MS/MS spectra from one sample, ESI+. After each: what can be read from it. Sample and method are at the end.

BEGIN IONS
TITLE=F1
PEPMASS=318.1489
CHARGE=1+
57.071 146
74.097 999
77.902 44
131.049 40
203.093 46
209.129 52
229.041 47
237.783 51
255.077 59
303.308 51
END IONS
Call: No confident match or formula. Observed at 96 s.

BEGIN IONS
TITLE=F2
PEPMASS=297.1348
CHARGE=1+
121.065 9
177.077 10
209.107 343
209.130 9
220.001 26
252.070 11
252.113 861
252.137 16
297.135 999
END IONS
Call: Best ion formula, uncertain: C16H17N4O2+. Observed at 104 s.
Peak formulas, by exact mass: 209.107 C14H13N2+ loss of C2H4N2O2; 252.113 C15H14N3O+ loss of CH3NO; 297.135 C16H17N4O2+ precursor

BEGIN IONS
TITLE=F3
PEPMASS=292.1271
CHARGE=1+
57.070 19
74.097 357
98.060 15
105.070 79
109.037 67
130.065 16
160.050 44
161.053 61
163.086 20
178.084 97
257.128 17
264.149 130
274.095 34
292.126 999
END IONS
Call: Ion formula C12H19N3NaO4+; adduct and structure open. Likely class: Carboxylic acids and derivatives. Another ion of the same compound would help confirm this. Observed at 119 s.
Peak formulas, by exact mass: 57.070 C4H9+; 74.097 C4H12N+; 98.060 C5H8NO+; 105.070 C8H9+; 109.037 C3H6N2NaO+; 130.065 C9H8N+; 160.050 C8H6N3O+; 161.053 C3H10N2NaO4+; 163.086 C9H11N2O+; 178.084 C8H13NNaO2+; 292.126 C12H19N3NaO4+ precursor

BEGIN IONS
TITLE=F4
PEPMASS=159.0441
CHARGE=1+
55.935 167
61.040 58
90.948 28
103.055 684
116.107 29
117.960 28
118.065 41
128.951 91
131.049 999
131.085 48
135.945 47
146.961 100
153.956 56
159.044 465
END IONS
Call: Ion formula C10H7O2+; adduct and structure open. Observed at 133 s.
Peak formulas, by exact mass: 103.055 C8H7+ loss of C2O2; 131.049 C9H7O+ loss of CO; 159.044 C10H7O2+ precursor
Candidates for C10H6O2 [M+H]+, with the chance of each: 1,2-Naphthoquinone, O=C1C=Cc2ccccc2C1=O 0.21; 1,4-Naphthoquinone, O=C1C=CC(=O)c2ccccc21 0.07; 3-methylideneindene-1,2-dione, C=C1C(=O)C(=O)c2ccccc21 0.05; something else 0.67

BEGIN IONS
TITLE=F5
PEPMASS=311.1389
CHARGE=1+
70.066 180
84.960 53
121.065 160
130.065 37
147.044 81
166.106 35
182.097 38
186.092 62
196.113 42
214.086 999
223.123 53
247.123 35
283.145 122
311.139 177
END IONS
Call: Best ion formula, uncertain: C18H19N2O3+. Another ion of the same compound would help confirm this. Observed at 144 s.
Peak formulas, by exact mass: 70.066 C4H8N+; 121.065 C8H9O+; 147.044 C9H7O2+; 186.092 C12H12NO+; 196.113 C14H14N+; 214.086 C13H12NO2+ loss of C5H7NO; 223.123 C15H15N2+ loss of C3H4O3; 283.145 C17H19N2O2+ loss of CO; 311.139 C18H19N2O3+ precursor

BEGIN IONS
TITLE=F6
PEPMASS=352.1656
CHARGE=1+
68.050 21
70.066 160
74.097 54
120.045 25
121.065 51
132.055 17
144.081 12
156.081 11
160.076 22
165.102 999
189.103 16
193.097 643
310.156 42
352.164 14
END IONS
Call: Best ion formula, uncertain: C20H22N3O3+. Another ion of the same compound would help confirm this. Observed at 161 s.
Peak formulas, by exact mass: 70.066 C4H8N+; 74.097 C4H12N+; 121.065 C8H9O+; 165.102 C9H13N2O+; 193.097 C10H13N2O2+; 310.156 C18H20N3O2+ loss of C2H2O; 352.164 C20H22N3O3+ precursor

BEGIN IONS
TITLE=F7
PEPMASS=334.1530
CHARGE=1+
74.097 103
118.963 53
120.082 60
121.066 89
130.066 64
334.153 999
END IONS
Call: Ion formula C18H21N3NaO2+; adduct and structure open. Another ion of the same compound would help confirm this. Observed at 182 s.
Peak formulas, by exact mass: 74.097 C4H12N+; 120.082 C8H10N+; 121.066 C8H9O+; 130.066 C9H8N+; 334.153 C18H21N3NaO2+ precursor

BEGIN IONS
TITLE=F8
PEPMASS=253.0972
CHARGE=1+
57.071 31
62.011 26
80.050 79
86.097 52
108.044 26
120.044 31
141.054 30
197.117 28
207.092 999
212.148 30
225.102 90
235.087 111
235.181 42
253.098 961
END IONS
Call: C15H13N2O2+; most likely C15H12N2O2 as [M+H]+. No structure assigned. Observed at 187 s.
Peak formulas, by exact mass: 80.050 C5H6N+; 207.092 C14H11N2+ loss of CH2O2; 225.102 C14H13N2O+ loss of CO; 235.087 C15H11N2O+ loss of H2O; 253.098 C15H13N2O2+ precursor
Candidates for C15H12N2O2 [M+H]+, with the chance of each: 4-[(1-methylpyrrol-2-yl)methylidene]isoquinoline-1,3-dione, Cn1cccc1C=C1C(=O)NC(=O)c2ccccc21 0.10; phenytoin, O=C1NC(=O)C(c2ccccc2)(c2ccccc2)N1 0.03; something else 0.87

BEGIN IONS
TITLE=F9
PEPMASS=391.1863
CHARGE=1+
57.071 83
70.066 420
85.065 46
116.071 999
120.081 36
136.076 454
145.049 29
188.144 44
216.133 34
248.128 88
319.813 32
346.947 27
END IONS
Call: C20H27N2O6+; most likely C20H26N2O6 as [M+H]+. No structure assigned. Likely class: Carboxylic acids and derivatives. Observed at 188 s.
Peak formulas, by exact mass: 57.071 C4H9+; 70.066 C4H8N+; 85.065 C5H9O+; 116.071 C5H10NO2+; 136.076 C8H10NO+; 188.144 C13H18N+; 248.128 C14H18NO3+
Candidates for C20H26N2O6 [M+H]+, with the chance of each: CC(C)CC(=O)C(=O)NC(Cc1ccc(O)cc1)C(=O)N1CCCC1C(=O)O (in silico) 0.14; CCC(C)C(=O)C(=O)NC(Cc1ccc(O)cc1)C(=O)N1CCCC1C(=O)O (in silico) 0.07; something else 0.79

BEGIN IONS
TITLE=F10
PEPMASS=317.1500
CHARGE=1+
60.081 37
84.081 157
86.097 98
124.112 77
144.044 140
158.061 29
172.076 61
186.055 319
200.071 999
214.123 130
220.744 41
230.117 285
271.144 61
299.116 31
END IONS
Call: C17H21N2O4+; most likely C17H20N2O4 as [M+H]+. No structure assigned. Observed at 188 s.
Peak formulas, by exact mass: 84.081 C5H10N+; 86.097 C5H12N+; 124.112 C8H14N+; 144.044 C9H6NO+; 172.076 C11H10NO+; 186.055 C11H8NO2+; 200.071 C12H10NO2+; 214.123 C14H16NO+; 230.117 C14H16NO2+ loss of C3H5NO2

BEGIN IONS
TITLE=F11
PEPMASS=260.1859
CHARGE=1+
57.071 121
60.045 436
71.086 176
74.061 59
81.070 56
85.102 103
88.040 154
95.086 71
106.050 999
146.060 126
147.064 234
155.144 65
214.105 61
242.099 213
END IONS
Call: Ion formula C13H26NO4+; adduct and structure open. Likely class: Carboxylic acids and derivatives. Observed at 225 s.
Peak formulas, by exact mass: 57.071 C4H9+; 60.045 C2H6NO+; 71.086 C5H11+; 74.061 C3H8NO+; 81.070 C6H9+; 85.102 C6H13+; 88.040 C3H6NO2+; 95.086 C7H11+; 106.050 C3H8NO3+; 155.144 C10H19O+

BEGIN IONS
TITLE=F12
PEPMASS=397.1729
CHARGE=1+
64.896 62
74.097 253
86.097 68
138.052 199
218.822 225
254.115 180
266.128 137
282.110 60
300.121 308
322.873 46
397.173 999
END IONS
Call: C20H26N2NaO5+; most likely C20H26N2O5 as [M+Na]+. No structure assigned. Likely class: Carboxylic acids and derivatives. Observed at 235 s.
Peak formulas, by exact mass: 74.097 C4H12N+; 86.097 C5H12N+; 138.052 C5H9NNaO2+; 254.115 C14H17NNaO2+; 282.110 C15H17NNaO3+; 300.121 C15H19NNaO4+ loss of C5H7NO; 397.173 C20H26N2NaO5+ precursor
Candidates for C20H26N2O5 [M+Na]+, with the chance of each: CC(C)CC(=O)C(=O)NC(Cc1ccccc1)C(=O)N1CCCC1C(=O)O (in silico) 0.07; CCC(C)C(=O)C(=O)NC(Cc1ccccc1)C(=O)N1CCCC1C(=O)O (in silico) 0.06; something else 0.87

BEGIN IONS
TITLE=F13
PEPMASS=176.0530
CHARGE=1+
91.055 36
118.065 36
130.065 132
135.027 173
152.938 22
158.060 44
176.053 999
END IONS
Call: Best formula C10H9NS as [M+H]+; not identified further. Observed at 236 s.
Peak formulas, by exact mass: 91.055 C7H7+ loss of C3H3NS; 118.065 C8H8N+ loss of C2H2S; 130.065 C9H8N+ loss of CH2S; 135.027 C8H7S+ loss of C2H3N; 176.053 C10H10NS+ precursor

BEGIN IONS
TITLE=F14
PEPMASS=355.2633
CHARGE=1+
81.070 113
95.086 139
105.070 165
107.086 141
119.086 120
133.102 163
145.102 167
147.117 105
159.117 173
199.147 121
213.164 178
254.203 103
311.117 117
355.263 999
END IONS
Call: Ion formula C24H35O2+; adduct and structure open. Likely class: Steroids and steroid derivatives. Observed at 239 s.
Peak formulas, by exact mass: 81.070 C6H9+; 95.086 C7H11+; 105.070 C8H9+; 107.086 C8H11+; 119.086 C9H11+; 133.102 C10H13+; 145.102 C11H13+; 147.117 C11H15+; 159.117 C12H15+; 213.164 C16H21+; 254.203 C19H26+•; 355.263 C24H35O2+ precursor

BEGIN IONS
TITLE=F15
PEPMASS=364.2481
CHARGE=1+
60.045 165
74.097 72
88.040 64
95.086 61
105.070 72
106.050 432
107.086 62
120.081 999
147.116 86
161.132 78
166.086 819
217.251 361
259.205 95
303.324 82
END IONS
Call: C21H34NO4+; most likely C21H33NO4 as [M+H]+. No structure assigned. Observed at 249 s.
Peak formulas, by exact mass: 60.045 C2H6NO+; 74.097 C4H12N+; 88.040 C3H6NO2+; 95.086 C7H11+; 105.070 C8H9+; 106.050 C3H8NO3+; 107.086 C8H11+; 120.081 C8H10N+; 147.116 C11H15+; 161.132 C12H17+; 166.086 C9H12NO2+
Candidates for C21H33NO4 [M+H]+, with the chance of each: 2-(12-hydroxydodecanoylamino)-3-phenylpropanoic acid, O=C(CCCCCCCCCCCO)NC(Cc1ccccc1)C(=O)O 0.08; something else 0.92

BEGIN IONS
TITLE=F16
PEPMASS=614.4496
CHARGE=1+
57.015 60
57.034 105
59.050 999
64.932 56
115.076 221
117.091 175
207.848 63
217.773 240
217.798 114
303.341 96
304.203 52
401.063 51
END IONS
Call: C30H64NO11+; most likely C30H60O11 as [M+NH4]+. No structure assigned. Likely class: Organooxygen compounds. Observed at 259 s.
Peak formulas, by exact mass: 57.034 C3H5O+; 59.050 C3H7O+; 115.076 C6H11O2+; 117.091 C6H13O2+
Candidates for C30H60O11 [M+NH4]+, with the chance of each: CC(O)COC(C)COC(C)COC(C)COC(C)COC(C)COC(C)COC(C)COC(C)COCC1CO1 (in silico) 0.16; CC(CO)OCC(C)OCC(C)OCC(C)OCC(C)OCC(C)OCC(C)OCC(C)OCC(C)OCC1CO1 (in silico) 0.06; something else 0.78

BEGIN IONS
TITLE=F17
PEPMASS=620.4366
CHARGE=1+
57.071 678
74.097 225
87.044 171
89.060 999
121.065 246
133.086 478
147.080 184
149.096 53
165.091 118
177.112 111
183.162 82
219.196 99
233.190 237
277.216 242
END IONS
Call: Ion formula C32H62NO10+; adduct and structure open. Observed at 303 s.
Peak formulas, by exact mass: 57.071 C4H9+; 87.044 C4H7O2+; 89.060 C4H9O2+; 121.065 C8H9O+; 133.086 C6H13O3+; 147.080 C10H11O+; 149.096 C10H13O+; 165.091 C10H13O2+; 177.112 C8H17O4+; 219.196 C12H27O3+; 233.190 C16H25O+; 277.216 C18H29O2+

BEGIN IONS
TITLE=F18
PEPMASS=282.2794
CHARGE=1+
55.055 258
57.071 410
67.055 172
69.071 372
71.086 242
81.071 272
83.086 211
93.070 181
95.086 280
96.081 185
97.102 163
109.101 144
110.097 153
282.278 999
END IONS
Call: Ion formula C18H36NO+; adduct and structure open. Observed at 320 s.
Peak formulas, by exact mass: 55.055 C4H7+; 57.071 C4H9+; 67.055 C5H7+; 69.071 C5H9+; 71.086 C5H11+; 81.071 C6H9+; 83.086 C6H11+; 93.070 C7H9+; 95.086 C7H11+; 96.081 C6H10N+; 97.102 C7H13+; 109.101 C8H13+; 110.097 C7H12N+; 282.278 C18H36NO+ precursor

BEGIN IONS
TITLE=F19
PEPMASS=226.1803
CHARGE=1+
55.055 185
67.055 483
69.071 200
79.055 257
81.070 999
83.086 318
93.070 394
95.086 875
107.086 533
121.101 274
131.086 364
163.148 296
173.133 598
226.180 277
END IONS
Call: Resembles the [M+H-H2O]+ spectrum of Brassylic acid (O=C(O)CCCCCCCCCCCC(=O)O, m/z 227.1642); the precursor differs by +HN -O. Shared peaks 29, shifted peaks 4. That gives C13H24NO2+. Reads as O replaced by NH (such as acid to amide). The link is tentative. Observed at 338 s.
Peak formulas, by exact mass: 79.055 C6H7+; 81.070 C6H9+; 83.086 C6H11+; 93.070 C7H9+; 95.086 C7H11+; 107.086 C8H11+; 121.101 C9H13+; 131.086 C10H11+ loss of C3H13NO2; 163.148 C12H19+ loss of CH5NO2; 173.133 C13H17+ loss of 2 H2O + NH3; 226.180 C13H24NO2+ precursor

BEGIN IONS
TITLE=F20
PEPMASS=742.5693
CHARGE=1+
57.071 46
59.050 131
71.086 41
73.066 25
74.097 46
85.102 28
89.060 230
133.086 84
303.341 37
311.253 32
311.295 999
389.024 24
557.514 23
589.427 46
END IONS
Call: C38H80NO12+; most likely C38H76O12 as [M+NH4]+. No structure assigned. Observed at 347 s.
Peak formulas, by exact mass: 57.071 C4H9+; 59.050 C3H7O+; 71.086 C5H11+; 89.060 C4H9O2+; 133.086 C6H13O3+; 311.295 C20H39O2+
Candidates for C38H76O12 [M+NH4]+, with the chance of each: CCCCCCCCCCCCCCCCCC(=O)OCCOCCOCCOCCOCCOCCOCCOCCOCCOCCO 0.51; something else 0.49

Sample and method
Source: Bacillus subtilis
Run details: treatment: asulam
Dataset: ChemProp2-Xenobiotic Metabolism
Tags: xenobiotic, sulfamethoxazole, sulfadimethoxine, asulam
